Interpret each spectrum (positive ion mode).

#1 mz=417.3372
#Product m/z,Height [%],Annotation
121.1016,100,
191.1797,90,C14H23+
417.3373,90,precursor
135.1171,85,C10H15+
95.0863,81,C7H11+
399.3252,78,C27H43O2+ (loss of H2O)
109.1018,66,C8H13+
107.0860,46,C8H11+
147.1171,38,C11H15+
81.0707,38,C6H9+
207.1382,36,C13H19O2+
203.1792,33,C15H23+
195.1384,33,C12H19O2+
133.1017,33,C10H13+
93.0707,32,C7H9+
149.1329,31,C11H17+
177.1280,25,C12H17O+
163.1489,25,C12H19+
119.0863,23,C9H11+
123.1173,20,C9H15+
181.1229,19,C11H17O2+
217.1957,17,C16H25+
161.1326,15,C12H17+
159.1171,15,C12H15+
67.0551,13,C5H7+
163.1118,13,C11H15O+
105.0708,10,C8H9+
209.1542,7,C13H21O2+
Call: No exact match. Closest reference: ChenoDeoxyCholic acid, CC(CCC(=O)O)C1CCC2C3C(O)CC4CC(O)CCC4(C)C3CCC12C ([M+H-H2O]+ 375.2894), shifted by +42.0470 (+C3H6). Ion formula C27H45O3+. Treat the relationship as a lead only. Retention 5.2 min.

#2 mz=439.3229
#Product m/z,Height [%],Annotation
439.3209,100,precursor
203.1443,23,C14H19O+
411.3276,12,
135.1176,10,C10H15+
95.0865,9,C7H11+
175.1490,9,C13H19+
119.0866,8,C9H11+
107.0864,8,C8H11+
109.1022,8,C8H13+
81.0711,7,C6H9+
133.1019,6,C10H13+
189.1646,6,C14H21+
121.1022,6,
147.1176,6,C11H15+
185.1338,5,C14H17+
161.1333,5,C12H17+
105.0708,5,C8H9+
421.3546,4,
93.0708,4,C7H9+
145.1016,3,C11H13+
159.1172,3,C12H15+
69.0708,3,
173.1332,3,C13H17+
201.1642,3,C15H21+
123.1173,3,C9H15+
235.1700,3,
143.0859,2,
149.1329,2,C11H17+
Call: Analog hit: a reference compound | CC(=CCCC(C)C1CCC2(C)C3=CCC4C(C)(C)C(=O)CCC4(C)C3CCC12C)C(=O)O | [M+H-H2O]+ | delta +1.9793 | +O -CH2. Ion formula C29H43O3+. The link is tentative. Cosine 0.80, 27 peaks. Retention 5.3 min.

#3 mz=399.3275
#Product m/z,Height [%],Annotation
191.1803,100,C14H23+
95.0865,84,C7H11+
399.3276,83,precursor
135.1176,69,C10H15+
121.1020,59,
107.0864,44,C8H11+
109.1022,42,C8H13+
81.0710,39,C6H9+
149.1333,34,C11H17+
147.1176,31,C11H15+
209.1546,27,C13H21O2+
119.0865,25,C9H11+
93.0710,25,C7H9+
203.1803,24,C15H23+
195.1390,23,C12H19O2+
133.1017,23,C10H13+
177.1282,18,C12H17O+
105.0708,16,C8H9+
161.1333,16,C12H17+
217.1959,15,C16H25+
69.0711,15,C5H9+
189.1648,15,C14H21+
207.1393,15,C13H19O2+
163.1487,14,C12H19+
123.1178,13,C9H15+
175.1492,12,C13H19+
67.0555,10,C5H7+
191.1447,10,C13H19O+
Call: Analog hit: Obeticholic acid | CCC1C(O)C2C3CCC(C(C)CCC(=O)O)C3(C)CCC2C2(C)CCC(O)CC12 | [M+H-2H2O]+ | delta +14.0157 | +CH2. That gives C27H43O2+. Reads as one more CH2 (methylated form or homolog). Co-elutes with scan 1, which gives this ion as a fragment: possibly formed in the source. Retention 5.2 min.

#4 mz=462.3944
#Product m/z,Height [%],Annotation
409.3472,100,C29H45O+ (loss of 2 H2O + NH3)
445.3683,84,C29H49O3+ (loss of NH3)
219.1748,49,C15H23O+
203.1799,31,C15H23+
201.1644,30,C15H21+
163.1484,26,C12H19+
427.3582,23,C29H47O2+ (loss of H2O + NH3)
181.1589,21,C12H21O+
107.0861,17,C8H11+
237.1850,16,C15H25O2+
391.3365,14,C29H43+ (loss of H9NO3)
135.1171,13,C10H15+
121.1017,13,
95.0863,13,C7H11+
159.1170,11,C12H15+
187.1488,10,C14H19+
109.1016,9,C8H13+
227.1805,9,C17H23+
119.0859,7,C9H11+
133.1015,7,C10H13+
93.0705,7,C7H9+
145.1016,6,C11H13+
147.1166,6,C11H15+
149.1326,6,C11H17+
161.1326,6,C12H17+
81.0705,5,C6H9+
173.1328,5,C13H17+
213.1641,5,C16H21+
Call: The ion is C29H52NO3+. Estimated probability 0.99. Retention 5.2 min.

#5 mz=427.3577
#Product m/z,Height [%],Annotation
427.3584,100,precursor
205.1592,33,C14H21O+
207.1748,23,C14H23O+
189.1643,18,C14H21+
409.3473,15,C29H45O+ (loss of H2O)
95.0864,12,C7H11+
135.1173,12,C10H15+
107.0862,12,C8H11+
147.1173,11,C11H15+
187.1487,10,C14H19+
163.1486,10,C12H19+
121.1017,9,
149.1328,8,C11H17+
119.0859,8,C9H11+
109.1019,8,C8H13+
201.1646,8,C15H21+
133.1016,7,C10H13+
161.1332,7,C12H17+
177.1642,6,C13H21+
219.1746,6,
203.1801,6,C15H23+
81.0708,6,C6H9+
93.0706,5,C7H9+
145.1014,5,C11H13+
159.1177,5,C12H15+
331.2632,4,
105.0705,4,C8H9+
215.1801,3,C16H23+
Call: Level 3: related to the [M+H-H2O]+ ion of Protopanaxadiol, CC(C)=CCCC(C)(O)C1CCC2(C)C1C(O)CC1C3(C)CCC(O)C(C)(C)C3CCC12C, with -CH4 (-16.0313 Da). That gives C29H47O2+. The scaffold is a hypothesis. Retention 5.2 min.

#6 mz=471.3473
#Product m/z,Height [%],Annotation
189.1641,100,C14H21+
471.3496,76,precursor
119.0860,70,C9H11+
235.1697,66,C15H23O2+
175.1485,58,C13H19+
425.3416,58,C29H45O2+ (loss of CH2O2)
95.0863,55,C7H11+
105.0706,45,C8H9+
453.3366,42,C30H45O3+ (loss of H2O)
191.1799,41,C14H23+
107.0863,36,C8H11+
109.1019,32,C8H13+
207.1750,32,
135.1173,32,C10H15+
133.1016,31,C10H13+
147.1173,25,C11H15+
121.1017,25,
81.0708,24,C6H9+
161.1325,18,C12H17+
93.0707,14,C7H9+
301.2158,14,
69.0709,12,C5H9+
159.1172,12,C12H15+
123.1174,12,C9H15+
215.1806,12,
177.1644,12,C13H21+
435.3280,12,
149.1326,11,C11H17+
Call: Formula C30H46O4, ion [M+H]+. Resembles enoxolone (CC1(C(=O)O)CCC2(C)CCC3(C)C(=CC(=O)C4C5(C)CCC(O)C(C)(C)C5CCC43C)C2C1) but not peak for peak; possibly an isomer. The isomer CC1(C(=O)O)CCC2(C)CCC3(C)C(=C2C1)CC(=O)C1C2(C)CCC(O)C(C)(C)C2CCC13C fits about as well. Compound class: Lipids and lipid-like molecules > Prenol lipids. Retention 5.2 min.

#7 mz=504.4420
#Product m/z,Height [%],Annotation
504.4423,100,precursor
459.3843,34,C30H51O3+ (loss of C2H7N)
423.3638,24,C30H47O+ (loss of C2H11NO2)
441.3759,7,C30H49O2+ (loss of C2H9NO)
135.1170,5,C10H15+
177.1642,4,C13H21+
251.2012,4,C16H27O2+
95.0864,3,C7H11+
109.1023,2,C8H13+
439.8507,2,
203.1812,2,C15H23+
293.0018,2,
345.1766,2,
121.1021,2,
283.2444,2,
123.1189,2,
81.0704,2,C6H9+
382.3250,2,
Call: The ion is C32H58NO3+. Estimated probability 0.97. Retention 5.4 min.

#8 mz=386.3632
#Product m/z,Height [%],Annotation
323.2951,100,C21H39O2+ (loss of C2H9NO)
71.0865,17,C5H11+
183.1380,16,C11H19O2+
197.1543,16,C12H21O2+
386.3626,16,precursor
83.0864,14,C6H11+
57.0708,12,C4H9+
69.0708,12,C5H9+
305.2849,10,C21H37O+ (loss of C2H11NO2)
179.1434,10,C12H19O+
97.1019,9,C7H13+
85.1018,9,C6H13+
95.0863,5,C7H11+
211.1702,5,C13H23O2+
109.1019,5,C8H13+
111.1174,5,C8H15+
377.9240,5,
81.0707,5,C6H9+
165.1282,5,C11H17O+
151.1124,5,C10H15O+
123.1172,4,C9H15+
155.1064,4,C9H15O2+
121.1015,4,
253.2169,4,
147.1181,4,C11H15+
225.1841,4,
169.1236,4,
161.1325,4,
Call: The ion is C23H48NO3+. Estimated probability 0.99. Retention 5.2 min.

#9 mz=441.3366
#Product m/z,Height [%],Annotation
441.3351,100,precursor
107.0861,28,C8H11+
95.0862,25,C7H11+
121.1017,24,
109.1018,21,C8H13+
423.3187,21,
81.0707,16,C6H9+
119.0861,15,C9H11+
123.1172,14,C9H15+
69.0709,14,C5H9+
93.0707,13,C7H9+
147.1172,12,C11H15+
163.1484,12,C12H19+
135.1174,12,C10H15+
173.0966,11,
133.1016,10,C10H13+
217.1947,10,
233.1909,10,
83.0866,9,C6H11+
135.0808,9,C9H11O+
149.1332,9,C11H17+
105.0701,8,C8H9+
145.1011,8,C11H13+
185.1327,7,C14H17+
159.1169,7,C12H15+
173.1321,6,C13H17+
189.1632,6,
175.1480,6,C13H19+
Call: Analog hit: enoxolone | CC1(C(=O)O)CCC2(C)CCC3(C)C(=CC(=O)C4C5(C)CCC(O)C(C)(C)C5CCC43C)C2C1 | [M+H-H2O]+ | delta -12.0000 | -C. Ion formula C29H45O3+. The scaffold is a hypothesis. Retention 5.2 min.

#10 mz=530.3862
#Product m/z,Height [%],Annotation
435.3279,100,C30H43O2+ (loss of C2H9NO3)
125.0970,65,C8H13O+
417.3178,60,C30H41O+
69.0348,45,
107.0864,44,C8H11+
133.1020,43,C10H13+
147.1177,42,C11H15+
95.0865,40,C7H11+
453.3390,39,
121.1021,37,
159.1177,36,C12H15+
423.3280,36,
119.0864,33,C9H11+
173.1334,30,C13H17+
109.1022,28,C8H13+
199.1492,28,C15H19+
145.1020,27,C11H13+
105.0708,26,C8H9+
81.0711,25,C6H9+
351.2694,23,
135.1179,22,C10H15+
157.1019,21,C12H13+
171.1178,21,C13H15+
217.1591,19,C15H21O+
161.1333,18,C12H17+
131.0862,18,C10H11+
213.1646,18,C16H21+
97.0661,17,C6H9O+
Call: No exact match. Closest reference: Alisol B 23-acetate, CC(=O)OC(CC(C)C1=C2CC(O)C3C4(C)CCC(=O)C(C)(C)C4CCC3(C)C2(C)CC1)C1OC1(C)C ([M+NH4]+ 532.3997), shifted by -2.0157 (-H2). So [M+NH4]+ of C32H48O5. The link is tentative. Retention 5.3 min.

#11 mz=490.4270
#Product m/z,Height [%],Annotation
490.4265,100,precursor
445.3687,33,C29H49O3+ (loss of C2H7N)
409.3468,29,C29H45O+ (loss of C2H11NO2)
201.1648,10,C15H21+
219.1741,10,C15H23O+
427.3584,9,C29H47O2+ (loss of C2H9NO)
203.1796,8,C15H23+
181.1591,5,C12H21O+
163.1484,5,C12H19+
109.1020,5,C8H13+
237.1851,5,C15H25O2+
121.1015,4,
391.3359,4,C29H43+ (loss of C2H13NO3)
107.0861,4,C8H11+
187.1485,2,C14H19+
161.1327,2,C12H17+
95.0863,2,C7H11+
135.1171,2,C10H15+
159.1183,1,C12H15+
81.0709,1,C6H9+
119.0858,1,
319.7083,1,
227.1795,1,
177.1649,1,
69.0709,1,
105.0703,1,
147.1170,1,
93.0705,1,
Call: The ion is C31H56NO3+. Estimated probability 0.91. Retention 5.2 min.

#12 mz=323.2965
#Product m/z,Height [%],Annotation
69.0709,100,C5H9+
83.0864,90,C6H11+
57.0709,77,C4H9+
71.0865,71,C5H11+
97.1019,66,C7H13+
95.0862,65,C7H11+
85.1021,50,C6H13+
109.1018,49,C8H13+
81.0708,46,C6H9+
111.1175,42,C8H15+
161.1326,36,C12H17+
179.1434,36,C12H19O+
133.1015,31,C10H13+
165.1276,31,C11H17O+
147.1170,29,C11H15+
123.1174,28,C9H15+
107.0862,28,C8H11+
55.0553,27,
305.2844,24,C21H37O+ (loss of H2O)
287.2737,23,C21H35+ (loss of 2 H2O)
121.1017,23,
119.0860,21,C9H11+
105.0705,20,C8H9+
93.0706,20,C7H9+
125.1327,19,C9H17+
263.2738,18,C19H35+ (loss of C2H4O2)
151.1124,18,C10H15O+
135.1172,18,C10H15+
Call: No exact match. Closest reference: FA 18:2 ([M+H]+ 281.2475), shifted by +42.0470 (+C3H6). So [M+H]+ of C21H38O2. Likely change: C3H6 more (longer chain). The link is tentative. Possibly an in-source product of scan 8. Retention 5.2 min.

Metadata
Source: Tabernaemontana coffeoides
Instrument: Q Exactive
Material: leaves
Method: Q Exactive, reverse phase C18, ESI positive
Extract: ethyl acetate (100%)
Study: sdiv ecometabolomics toydataset
MassIVE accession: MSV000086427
